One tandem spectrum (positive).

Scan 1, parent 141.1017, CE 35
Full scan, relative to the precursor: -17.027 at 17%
strong (>30%): 141.102 [C7H13N2O+ (precursor)]
medium (5-30%): 70.065 [C4H8N+] 74.064 97.075 [C5H9N2+] 116.971 123.091 [C7H11N2+]
weak (<5%): 101.896
Result: Composition C7H13N2O+; not identified further. It comes off at 5.0 min.
Chance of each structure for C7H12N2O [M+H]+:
- 0.09 OC1CN=C2CCCN2C1 (in silico)
- 0.06 CC1=NCCN=C1C(C)O (in silico)
- 0.03 C1=CN(C2COC2)CCN1 (in silico)
- 0.82 something else

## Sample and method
Species: Homo sapiens
Instrument: Obitrap ID-X Tribrid
Clinical group: deceased body donor
Method: HILIC, positive ESI, metabolomics
Decomposition stage: Fresh
Time: 2-10 days (fresh, pre-placement)
Material: tibial bone
Study: The “ForensOMICS” approach to forensic post-mortem interval estimation: combining metabolomics, lipidomics and proteomics for the analysis human skeletal remains
